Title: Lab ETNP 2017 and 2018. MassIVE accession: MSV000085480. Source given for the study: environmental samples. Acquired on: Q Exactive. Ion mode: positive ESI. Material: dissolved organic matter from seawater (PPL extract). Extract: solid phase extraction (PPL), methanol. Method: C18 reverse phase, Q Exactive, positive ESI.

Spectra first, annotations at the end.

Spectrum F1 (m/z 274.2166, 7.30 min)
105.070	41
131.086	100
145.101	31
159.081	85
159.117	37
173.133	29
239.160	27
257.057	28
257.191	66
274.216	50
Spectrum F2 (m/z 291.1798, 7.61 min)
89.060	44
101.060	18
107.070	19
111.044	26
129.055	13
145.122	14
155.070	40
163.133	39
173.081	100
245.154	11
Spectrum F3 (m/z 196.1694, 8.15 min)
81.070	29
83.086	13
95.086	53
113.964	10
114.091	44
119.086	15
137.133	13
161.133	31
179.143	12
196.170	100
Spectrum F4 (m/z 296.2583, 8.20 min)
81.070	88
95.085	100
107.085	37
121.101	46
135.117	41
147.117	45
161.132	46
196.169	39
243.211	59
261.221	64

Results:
F1 (274.2166): Tentative composition C18H28NO+. Confidence 0.80.
Assigned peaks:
m/z 105.070 C8H9+
m/z 131.086 C10H11+
m/z 145.101 C11H13+
m/z 159.081 C11H11O+
m/z 159.117 C12H15+
m/z 173.133 C13H17+
m/z 257.191 C18H25O+ (loss of NH3)
m/z 274.216 C18H28NO+ precursor
F2 (291.1798): C14H27O6+; most likely C14H26O6 as [M+H]+. No structure assigned.
Structure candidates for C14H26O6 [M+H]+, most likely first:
46% 6-[2-(2-butoxyethoxy)ethoxy]-6-oxohexanoic acid, CCCCOCCOCCOC(=O)CCCCC(=O)O
54% none of these
Assigned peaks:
m/z 89.060 C4H9O2+
m/z 101.060 C5H9O2+
m/z 107.070 C4H11O3+
m/z 111.044 C6H7O2+
m/z 129.055 C6H9O3+
m/z 145.122 C8H17O2+
m/z 155.070 C8H11O3+
m/z 163.133 C8H19O3+
m/z 173.081 C8H13O4+
F3 (196.1694): The ion is C12H22NO+. Confidence 0.98. May be an in-source fragment of F4.
Assigned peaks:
m/z 81.070 C6H9+
m/z 83.086 C6H11+
m/z 95.086 C7H11+
m/z 114.091 C6H12NO+ (loss of C6H10)
m/z 119.086 C9H11+ (loss of C3H11NO)
m/z 137.133 C10H17+ (loss of C2H5NO)
m/z 161.133 C12H17+ (loss of H2O + NH3)
m/z 179.143 C12H19O+ (loss of NH3)
m/z 196.170 C12H22NO+ precursor
F4 (296.2583): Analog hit: FA 18:3 | [M+H]+ | delta +17.0265 | +H3N. (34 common, 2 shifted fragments) Ion formula C18H34NO2+. The scaffold is a hypothesis.
Assigned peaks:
m/z 81.070 C6H9+
m/z 95.085 C7H11+
m/z 107.085 C8H11+
m/z 121.101 C9H13+
m/z 135.117 C10H15+
m/z 147.117 C11H15+
m/z 161.132 C12H17+
m/z 196.169 C12H22NO+
m/z 243.211 C18H27+ (loss of 2 H2O + NH3)
m/z 261.221 C18H29O+ (loss of H2O + NH3)
